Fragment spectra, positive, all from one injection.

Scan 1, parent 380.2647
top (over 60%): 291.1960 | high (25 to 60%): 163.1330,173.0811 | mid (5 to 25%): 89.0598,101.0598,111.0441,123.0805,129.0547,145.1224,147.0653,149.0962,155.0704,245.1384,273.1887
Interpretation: C18H38NO7+; most likely C18H34O7 as [M+NH4]+. No structure assigned. Estimated probability 0.95. Retention 519 s.
Assigned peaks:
  89.0598 C4H9O2+
  101.0598 C5H9O2+
  111.0441 C6H7O2+
  123.0805 C8H11O+
  145.1224 C8H17O2+
  147.0653 C6H11O4+
  149.0962 C10H13O+
  155.0704 C8H11O3+
  163.1330 C8H19O3+
  173.0811 C8H13O4+
  291.1960 C18H27O3+ (loss of H11NO4)

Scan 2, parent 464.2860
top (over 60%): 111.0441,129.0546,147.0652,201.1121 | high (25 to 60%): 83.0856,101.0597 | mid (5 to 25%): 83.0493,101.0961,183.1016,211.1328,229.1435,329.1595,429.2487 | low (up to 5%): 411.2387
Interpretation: C22H42NO9+; most likely C22H38O9 as [M+NH4]+. No structure assigned. Estimated probability 0.98. Retention 508 s.
Assigned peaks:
  83.0493 C5H7O+
  83.0856 C6H11+
  101.0597 C5H9O2+
  101.0961 C6H13O+
  111.0441 C6H7O2+
  147.0652 C6H11O4+
  183.1016 C10H15O3+
  201.1121 C10H17O4+
  211.1328 C12H19O3+
  229.1435 C12H21O4+
  411.2387 C22H35O7+ (loss of 2 H2O + NH3)
  429.2487 C22H37O8+ (loss of H2O + NH3)

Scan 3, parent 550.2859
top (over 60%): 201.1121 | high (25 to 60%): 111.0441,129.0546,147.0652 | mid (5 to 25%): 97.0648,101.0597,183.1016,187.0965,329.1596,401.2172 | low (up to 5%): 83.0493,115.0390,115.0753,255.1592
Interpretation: C25H44NO12+; most likely C25H40O12 as [M+NH4]+. No structure assigned. Likely class: Carboxylic acids and derivatives. Estimated probability 0.98. Retention 513 s.
Assigned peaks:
  97.0648 C6H9O+
  101.0597 C5H9O2+
  111.0441 C6H7O2+
  115.0390 C5H7O3+
  115.0753 C6H11O2+
  147.0652 C6H11O4+
  183.1016 C10H15O3+
  187.0965 C9H15O4+
  201.1121 C10H17O4+
  255.1592 C14H23O4+
  329.1596 C16H25O7+
  401.2172 C20H33O8+

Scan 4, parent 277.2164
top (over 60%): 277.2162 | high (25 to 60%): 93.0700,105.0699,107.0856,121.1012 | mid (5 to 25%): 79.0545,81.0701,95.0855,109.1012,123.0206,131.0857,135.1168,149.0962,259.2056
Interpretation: Ion formula C18H29O2+; adduct and structure open. Estimated probability 1.00. Retention 503 s.
Assigned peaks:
  79.0545 C6H7+
  81.0701 C6H9+
  93.0700 C7H9+
  95.0855 C7H11+
  105.0699 C8H9+
  107.0856 C8H11+
  109.1012 C8H13+
  121.1012 C9H13+
  131.0857 C10H11+
  135.1168 C10H15+
  149.0962 C10H13O+
  259.2056 C18H27O+ (loss of H2O)
  277.2162 precursor

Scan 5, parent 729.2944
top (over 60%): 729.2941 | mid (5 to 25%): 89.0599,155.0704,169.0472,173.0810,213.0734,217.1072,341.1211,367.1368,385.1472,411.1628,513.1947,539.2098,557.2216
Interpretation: C32H50NaO17+; most likely C32H50O17 as [M+Na]+. No structure assigned. Estimated probability 0.94. Retention 515 s.
Assigned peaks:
  89.0599 C4H9O2+
  155.0704 C8H11O3+
  169.0472 C6H10NaO4+
  173.0810 C8H13O4+
  213.0734 C8H14NaO5+
  217.1072 C10H17O5+
  341.1211 C14H22NaO8+
  367.1368 C16H24NaO8+
  385.1472 C16H26NaO9+
  411.1628 C18H28NaO9+
  513.1947 C22H34NaO12+
  539.2098 C24H36NaO12+
  729.2941 precursor

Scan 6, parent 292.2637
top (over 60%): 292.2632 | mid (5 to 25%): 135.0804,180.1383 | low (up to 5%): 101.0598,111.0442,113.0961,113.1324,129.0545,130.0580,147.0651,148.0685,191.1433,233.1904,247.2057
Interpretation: C19H34NO+; most likely C19H33NO as [M+H]+. No structure assigned. Likely class: Benzene and substituted derivatives. Estimated probability 0.98. Retention 510 s.
Assigned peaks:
  113.0961 C7H13O+
  113.1324 C8H17+
  135.0804 C9H11O+
  180.1383 C11H18NO+
  191.1433 C13H19O+
  233.1904 C16H25O+ (loss of C3H9N)
  247.2057 C17H27O+ (loss of C2H7N)
  292.2632 precursor

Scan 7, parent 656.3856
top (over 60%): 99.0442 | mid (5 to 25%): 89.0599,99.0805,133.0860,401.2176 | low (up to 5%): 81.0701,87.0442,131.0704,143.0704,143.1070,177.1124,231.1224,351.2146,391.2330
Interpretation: C30H58NO14+; most likely C30H54O14 as [M+NH4]+. No structure assigned. Likely class: Carboxylic acids and derivatives. Estimated probability 0.99. Retention 512 s.
Assigned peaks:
  87.0442 C4H7O2+
  89.0599 C4H9O2+
  99.0442 C5H7O2+
  99.0805 C6H11O+
  133.0860 C6H13O3+
  143.0704 C7H11O3+

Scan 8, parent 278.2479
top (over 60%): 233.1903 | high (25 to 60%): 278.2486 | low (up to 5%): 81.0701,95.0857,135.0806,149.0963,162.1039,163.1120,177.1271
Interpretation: Ion formula C18H32NO+; adduct and structure open. Likely class: Benzene and substituted derivatives. Estimated probability 1.00. Retention 494 s.
Assigned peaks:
  163.1120 C11H15O+
  233.1903 C16H25O+ (loss of C2H7N)
  278.2486 precursor

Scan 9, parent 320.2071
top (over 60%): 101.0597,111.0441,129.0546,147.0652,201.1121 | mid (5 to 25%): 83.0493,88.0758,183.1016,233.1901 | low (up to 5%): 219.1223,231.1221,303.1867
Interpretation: Ion formula C15H30NO6+; adduct and structure open. Likely class: Fatty Acyls. Estimated probability 0.97. Retention 500 s.
Assigned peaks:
  83.0493 C5H7O+
  101.0597 C5H9O2+
  111.0441 C6H7O2+
  147.0652 C6H11O4+
  201.1121 C10H17O4+

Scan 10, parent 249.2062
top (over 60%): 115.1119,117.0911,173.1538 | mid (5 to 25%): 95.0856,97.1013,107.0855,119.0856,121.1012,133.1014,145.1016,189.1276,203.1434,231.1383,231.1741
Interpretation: C13H29O4+; most likely C13H28O4 as [M+H]+. No structure assigned. Estimated probability 0.99. Retention 496 s.
Assigned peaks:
  95.0856 C7H11+
  97.1013 C7H13+
  107.0855 C8H11+
  115.1119 C7H15O+
  117.0911 C6H13O2+
  119.0856 C9H11+
  121.1012 C9H13+
  133.1014 C10H13+
  173.1538 C10H21O2+ (loss of C3H8O2)

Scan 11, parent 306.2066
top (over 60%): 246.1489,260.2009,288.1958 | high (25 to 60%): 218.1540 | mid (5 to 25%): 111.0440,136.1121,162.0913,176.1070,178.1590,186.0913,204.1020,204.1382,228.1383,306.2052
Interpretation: C18H28NO3+; most likely C18H27NO3 as [M+H]+. No structure assigned. Estimated probability 1.00. Retention 505 s.
Assigned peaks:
  111.0440 C6H7O2+
  136.1121 C9H14N+
  162.0913 C10H12NO+
  176.1070 C11H14NO+
  178.1590 C12H20N+
  204.1020 C12H14NO2+
  204.1382 C13H18NO+
  218.1540 C14H20NO+ (loss of C4H8O2)
  228.1383 C15H18NO+ (loss of C3H10O2)
  246.1489 C15H20NO2+ (loss of C3H8O)
  260.2009 C17H26NO+ (loss of CH2O2)
  288.1958 C18H26NO2+ (loss of H2O)
  306.2052 precursor
Possible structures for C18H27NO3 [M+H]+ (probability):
  6-[2,6-di(propan-2-yl)anilino]-6-oxohexanoic acid, CC(C)c1cccc(C(C)C)c1NC(=O)CCCCC(=O)O 0.44
  6-[2,4-di(propan-2-yl)anilino]-6-oxohexanoic acid, CC(C)c1ccc(NC(=O)CCCCC(=O)O)c(C(C)C)c1 0.06
  not listed 0.50

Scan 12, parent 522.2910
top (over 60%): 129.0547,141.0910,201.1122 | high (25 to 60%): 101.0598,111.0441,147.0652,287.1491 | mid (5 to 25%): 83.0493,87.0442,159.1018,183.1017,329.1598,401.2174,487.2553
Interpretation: C24H44NO11+; most likely C24H40O11 as [M+NH4]+. No structure assigned. Estimated probability 0.84. Retention 504 s.
Assigned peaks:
  83.0493 C5H7O+
  87.0442 C4H7O2+
  101.0598 C5H9O2+
  111.0441 C6H7O2+
  141.0910 C8H13O2+
  147.0652 C6H11O4+
  159.1018 C8H15O3+
  183.1017 C10H15O3+
  201.1122 C10H17O4+
  287.1491 C14H23O6+
  329.1598 C16H25O7+
  401.2174 C20H33O8+
  487.2553 C24H39O10+ (loss of H2O + NH3)

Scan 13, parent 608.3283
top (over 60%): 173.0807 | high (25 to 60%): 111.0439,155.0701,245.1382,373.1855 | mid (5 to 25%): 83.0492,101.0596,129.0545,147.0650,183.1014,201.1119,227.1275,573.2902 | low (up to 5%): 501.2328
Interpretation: C28H50NO13+; most likely C28H46O13 as [M+NH4]+. No structure assigned. Likely class: Carboxylic acids and derivatives. Estimated probability 0.98. Retention 520 s.
Assigned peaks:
  83.0492 C5H7O+
  101.0596 C5H9O2+
  111.0439 C6H7O2+
  147.0650 C6H11O4+
  155.0701 C8H11O3+
  173.0807 C8H13O4+
  183.1014 C10H15O3+
  201.1119 C10H17O4+
  227.1275 C12H19O4+
  245.1382 C12H21O5+
  373.1855 C18H29O8+
  573.2902 C28H45O12+ (loss of H2O + NH3)
Possible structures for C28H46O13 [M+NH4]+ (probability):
  O=C(O)CCCCC(=O)OCCCCOC(=O)CCCCC(=O)OCCCCOC(=O)CCCCC(=O)OCCO (in silico) 0.19
  not listed 0.81

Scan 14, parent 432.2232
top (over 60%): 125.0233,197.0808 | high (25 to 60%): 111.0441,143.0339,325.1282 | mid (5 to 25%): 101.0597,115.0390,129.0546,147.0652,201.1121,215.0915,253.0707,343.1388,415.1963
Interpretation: C20H34NO9+; most likely C20H30O9 as [M+NH4]+. No structure assigned. Estimated probability 0.98. Retention 512 s.
Assigned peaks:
  101.0597 C5H9O2+
  111.0441 C6H7O2+
  115.0390 C5H7O3+
  125.0233 C6H5O3+
  143.0339 C6H7O4+
  147.0652 C6H11O4+
  197.0808 C10H13O4+
  201.1121 C10H17O4+
  215.0915 C10H15O5+
  343.1388 C16H23O8+ (loss of C4H11NO)
  415.1963 C20H31O9+ (loss of NH3)

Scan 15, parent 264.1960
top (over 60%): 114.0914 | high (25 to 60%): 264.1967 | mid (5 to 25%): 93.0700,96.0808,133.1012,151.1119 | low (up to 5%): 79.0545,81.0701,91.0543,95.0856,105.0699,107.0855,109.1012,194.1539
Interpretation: Ion formula C16H26NO2+; adduct and structure open. Estimated probability 1.00. Retention 511 s.
Assigned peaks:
  93.0700 C7H9+
  96.0808 C6H10N+
  114.0914 C6H12NO+
  133.1012 C10H13+
  151.1119 C10H15O+
  264.1967 precursor

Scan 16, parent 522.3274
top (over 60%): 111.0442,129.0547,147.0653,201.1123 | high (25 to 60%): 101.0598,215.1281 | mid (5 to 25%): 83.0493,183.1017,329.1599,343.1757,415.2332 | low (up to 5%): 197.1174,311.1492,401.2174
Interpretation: C25H48NO10+; most likely C25H44O10 as [M+NH4]+. No structure assigned. Estimated probability 0.95. Retention 522 s.
Assigned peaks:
  83.0493 C5H7O+
  101.0598 C5H9O2+
  111.0442 C6H7O2+
  147.0653 C6H11O4+
  183.1017 C10H15O3+
  201.1123 C10H17O4+
  215.1281 C11H19O4+

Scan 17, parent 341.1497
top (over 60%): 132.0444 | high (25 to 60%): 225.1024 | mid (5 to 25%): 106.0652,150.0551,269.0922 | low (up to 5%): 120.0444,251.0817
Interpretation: Ion formula C19H21N2O4+; adduct and structure open. Estimated probability 0.99. Retention 494 s.
Assigned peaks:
  106.0652 C7H8N+
  132.0444 C8H6NO+
  150.0551 C8H8NO2+
  225.1024 C14H13N2O+
  269.0922 C15H13N2O3+ (loss of C4H8O)

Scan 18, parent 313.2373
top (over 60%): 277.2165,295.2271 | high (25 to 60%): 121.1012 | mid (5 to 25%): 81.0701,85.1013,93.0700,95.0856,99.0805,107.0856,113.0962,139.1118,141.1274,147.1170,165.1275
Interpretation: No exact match. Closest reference: FA 18:2;O ([M+H]+ 297.2424), shifted by +15.9949 (+O). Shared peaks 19, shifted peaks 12. Likely C18H32O4, observed as [M+H]+. The link is tentative. Retention 493 s.
Assigned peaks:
  81.0701 C6H9+
  93.0700 C7H9+
  95.0856 C7H11+
  99.0805 C6H11O+
  107.0856 C8H11+
  113.0962 C7H13O+
  121.1012 C9H13+
  139.1118 C9H15O+
  147.1170 C11H15+
  165.1275 C11H17O+
  277.2165 C18H29O2+ (loss of 2 H2O)
  295.2271 C18H31O3+ (loss of H2O)

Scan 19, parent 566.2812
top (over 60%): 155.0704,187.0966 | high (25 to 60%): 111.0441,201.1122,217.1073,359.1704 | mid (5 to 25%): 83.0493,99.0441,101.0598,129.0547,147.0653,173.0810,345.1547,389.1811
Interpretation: C25H44NO13+; most likely C25H40O13 as [M+NH4]+. No structure assigned. Estimated probability 0.98. Retention 520 s.
Assigned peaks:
  83.0493 C5H7O+
  99.0441 C5H7O2+
  101.0598 C5H9O2+
  111.0441 C6H7O2+
  147.0653 C6H11O4+
  155.0704 C8H11O3+
  173.0810 C8H13O4+
  187.0966 C9H15O4+
  201.1122 C10H17O4+
  217.1073 C10H17O5+
  345.1547 C16H25O8+
  359.1704 C17H27O8+
  389.1811 C18H29O9+

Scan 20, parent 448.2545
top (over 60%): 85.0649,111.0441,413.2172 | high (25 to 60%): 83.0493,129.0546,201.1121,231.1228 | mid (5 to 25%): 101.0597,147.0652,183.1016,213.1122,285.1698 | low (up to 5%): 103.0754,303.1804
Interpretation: C21H38NO9+; most likely C21H34O9 as [M+NH4]+. No structure assigned. Estimated probability 0.96. Retention 499 s.
Assigned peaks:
  83.0493 C5H7O+
  85.0649 C5H9O+
  101.0597 C5H9O2+
  111.0441 C6H7O2+
  147.0652 C6H11O4+
  183.1016 C10H15O3+
  201.1121 C10H17O4+
  213.1122 C11H17O4+
  231.1228 C11H19O5+
  285.1698 C15H25O5+
  303.1804 C15H27O6+
  413.2172 C21H33O8+ (loss of H2O + NH3)

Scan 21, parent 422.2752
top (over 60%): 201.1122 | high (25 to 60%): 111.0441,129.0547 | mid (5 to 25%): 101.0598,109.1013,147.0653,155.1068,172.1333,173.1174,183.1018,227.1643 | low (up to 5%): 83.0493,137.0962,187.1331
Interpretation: C20H40NO8+; most likely C20H36O8 as [M+NH4]+. No structure assigned. Estimated probability 0.98. Retention 523 s.
Assigned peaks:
  101.0598 C5H9O2+
  109.1013 C8H13+
  111.0441 C6H7O2+
  137.0962 C9H13O+
  147.0653 C6H11O4+
  155.1068 C9H15O2+
  172.1333 C9H18NO2+
  173.1174 C9H17O3+
  183.1018 C10H15O3+
  201.1122 C10H17O4+
  227.1643 C13H23O3+

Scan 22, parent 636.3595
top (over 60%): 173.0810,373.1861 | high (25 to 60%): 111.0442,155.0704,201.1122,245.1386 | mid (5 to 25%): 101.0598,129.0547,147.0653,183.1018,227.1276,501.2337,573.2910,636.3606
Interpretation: C30H54NO13+; most likely C30H50O13 as [M+NH4]+. No structure assigned. Estimated probability 0.94. Retention 521 s.
Assigned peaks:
  101.0598 C5H9O2+
  111.0442 C6H7O2+
  147.0653 C6H11O4+
  155.0704 C8H11O3+
  173.0810 C8H13O4+
  183.1018 C10H15O3+
  201.1122 C10H17O4+
  227.1276 C12H19O4+
  245.1386 C12H21O5+
  373.1861 C18H29O8+
  573.2910 C28H45O12+ (loss of C2H9NO)
  636.3606 precursor

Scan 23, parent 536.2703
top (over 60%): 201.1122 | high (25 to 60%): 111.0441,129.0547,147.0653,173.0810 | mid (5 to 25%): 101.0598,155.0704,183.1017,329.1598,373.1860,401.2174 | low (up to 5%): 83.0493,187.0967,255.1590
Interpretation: C24H42NO12+; most likely C24H38O12 as [M+NH4]+. No structure assigned. Likely class: Carboxylic acids and derivatives. Estimated probability 1.00. Retention 499 s.
Assigned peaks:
  83.0493 C5H7O+
  101.0598 C5H9O2+
  111.0441 C6H7O2+
  147.0653 C6H11O4+
  155.0704 C8H11O3+
  173.0810 C8H13O4+
  183.1017 C10H15O3+
  201.1122 C10H17O4+
  329.1598 C16H25O7+
  373.1860 C18H29O8+
  401.2174 C20H33O8+

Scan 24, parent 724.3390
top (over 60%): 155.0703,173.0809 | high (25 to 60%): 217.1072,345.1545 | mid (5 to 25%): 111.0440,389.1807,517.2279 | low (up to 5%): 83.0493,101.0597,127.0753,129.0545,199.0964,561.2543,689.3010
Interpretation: C32H54NO17+; most likely C32H50O17 as [M+NH4]+. No structure assigned. Likely class: Carboxylic acids and derivatives. Estimated probability 0.77. Retention 515 s.
Assigned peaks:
  83.0493 C5H7O+
  111.0440 C6H7O2+
  155.0703 C8H11O3+
  173.0809 C8H13O4+
  217.1072 C10H17O5+
  345.1545 C16H25O8+
  389.1807 C18H29O9+
  517.2279 C24H37O12+

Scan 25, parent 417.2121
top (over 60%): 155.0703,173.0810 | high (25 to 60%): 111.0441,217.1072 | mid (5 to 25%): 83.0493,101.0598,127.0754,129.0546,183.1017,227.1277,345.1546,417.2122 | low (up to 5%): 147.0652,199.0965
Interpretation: Ion formula C20H33O9+; adduct and structure open. Estimated probability 0.90. Retention 524 s.
Assigned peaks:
  83.0493 C5H7O+
  101.0598 C5H9O2+
  111.0441 C6H7O2+
  127.0754 C7H11O2+
  147.0652 C6H11O4+
  155.0703 C8H11O3+
  173.0810 C8H13O4+
  183.1017 C10H15O3+
  217.1072 C10H17O5+
  227.1277 C12H19O4+
  345.1546 C16H25O8+ (loss of C4H8O)
  417.2122 precursor

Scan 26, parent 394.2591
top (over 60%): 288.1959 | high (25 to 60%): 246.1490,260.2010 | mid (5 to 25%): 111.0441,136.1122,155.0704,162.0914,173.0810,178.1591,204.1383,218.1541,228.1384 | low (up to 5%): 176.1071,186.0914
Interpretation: C22H36NO5+; most likely C22H35NO5 as [M+H]+. No structure assigned. Estimated probability 1.00. Retention 514 s.
Assigned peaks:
  111.0441 C6H7O2+
  136.1122 C9H14N+
  155.0704 C8H11O3+
  162.0914 C10H12NO+
  173.0810 C8H13O4+
  176.1071 C11H14NO+
  178.1591 C12H20N+
  186.0914 C12H12NO+
  204.1383 C13H18NO+
  218.1541 C14H20NO+
  246.1490 C15H20NO2+
  260.2010 C17H26NO+
  288.1959 C18H26NO2+

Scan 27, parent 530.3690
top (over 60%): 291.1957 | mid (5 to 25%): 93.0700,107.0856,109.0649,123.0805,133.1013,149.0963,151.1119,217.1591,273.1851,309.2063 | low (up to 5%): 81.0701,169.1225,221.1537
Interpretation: C28H52NO8+; most likely C28H48O8 as [M+NH4]+. No structure assigned. Estimated probability 0.98. Retention 521 s.
Assigned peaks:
  81.0701 C6H9+
  93.0700 C7H9+
  107.0856 C8H11+
  109.0649 C7H9O+
  123.0805 C8H11O+
  133.1013 C10H13+
  149.0963 C10H13O+
  151.1119 C10H15O+
  169.1225 C10H17O2+
  217.1591 C15H21O+
  221.1537 C14H21O2+
  273.1851 C18H25O2+
  291.1957 C18H27O3+
  309.2063 C18H29O4+

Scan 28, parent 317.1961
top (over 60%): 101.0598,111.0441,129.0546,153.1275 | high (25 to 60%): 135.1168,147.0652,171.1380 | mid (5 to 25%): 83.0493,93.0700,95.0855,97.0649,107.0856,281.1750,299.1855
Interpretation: C16H29O6+; most likely C16H28O6 as [M+H]+. No structure assigned. Estimated probability 0.97. Retention 517 s.
Assigned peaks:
  83.0493 C5H7O+
  93.0700 C7H9+
  95.0855 C7H11+
  97.0649 C6H9O+
  101.0598 C5H9O2+
  107.0856 C8H11+
  111.0441 C6H7O2+
  135.1168 C10H15+
  147.0652 C6H11O4+
  153.1275 C10H17O+
  171.1380 C10H19O2+
  281.1750 C16H25O4+ (loss of 2 H2O)
  299.1855 C16H27O5+ (loss of H2O)

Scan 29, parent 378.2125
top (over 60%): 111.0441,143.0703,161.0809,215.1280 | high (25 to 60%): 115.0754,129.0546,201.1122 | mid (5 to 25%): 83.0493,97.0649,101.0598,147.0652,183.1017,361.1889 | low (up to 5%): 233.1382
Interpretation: C17H32NO8+; most likely C17H28O8 as [M+NH4]+. No structure assigned. Likely class: Carboxylic acids and derivatives. Estimated probability 1.00. Retention 507 s.
Assigned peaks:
  83.0493 C5H7O+
  97.0649 C6H9O+
  101.0598 C5H9O2+
  111.0441 C6H7O2+
  115.0754 C6H11O2+
  143.0703 C7H11O3+
  147.0652 C6H11O4+
  161.0809 C7H13O4+
  183.1017 C10H15O3+
  201.1122 C10H17O4+
  215.1280 C11H19O4+
Possible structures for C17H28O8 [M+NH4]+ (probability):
  COC(=O)CCCCC(=O)OCCCCOC(=O)CCCCC(=O)O (in silico) 0.07
  O=C(O)CCCCCC(=O)OCCCCOC(=O)CCCCC(=O)O (in silico) 0.04
  not listed 0.89

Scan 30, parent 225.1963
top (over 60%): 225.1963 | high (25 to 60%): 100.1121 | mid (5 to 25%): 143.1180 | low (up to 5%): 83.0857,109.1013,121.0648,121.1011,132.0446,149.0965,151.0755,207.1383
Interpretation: C13H24N2O, seen as [M+H]+; assigned to Dicyclohexylurea, O=C(NC1CCCCC1)NC1CCCCC1. Estimated probability 0.98. Retention 516 s.
Assigned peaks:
  83.0857 C6H11+ (*C1CCCCC1)
  100.1121 C6H14N+ (*NC1CCCCC1)
  143.1180 C7H15N2O+ (*NC(=O)NC1CCCCC1)
  225.1963 precursor
Possible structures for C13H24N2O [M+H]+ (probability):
  Dicyclohexylurea, O=C(NC1CCCCC1)NC1CCCCC1 0.98
  not listed 0.02

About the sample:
Source given for the study: environmental samples
Mass spectrometer: Q Exactive
Study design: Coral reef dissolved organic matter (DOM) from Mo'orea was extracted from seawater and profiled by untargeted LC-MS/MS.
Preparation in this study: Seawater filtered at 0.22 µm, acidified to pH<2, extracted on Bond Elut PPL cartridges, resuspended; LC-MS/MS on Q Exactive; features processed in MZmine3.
Material: seawater DOM (PPL extract)
Method: Q Exactive LC-MS/MS, PPL extract
Setting: coral reef, Mo'orea
Study: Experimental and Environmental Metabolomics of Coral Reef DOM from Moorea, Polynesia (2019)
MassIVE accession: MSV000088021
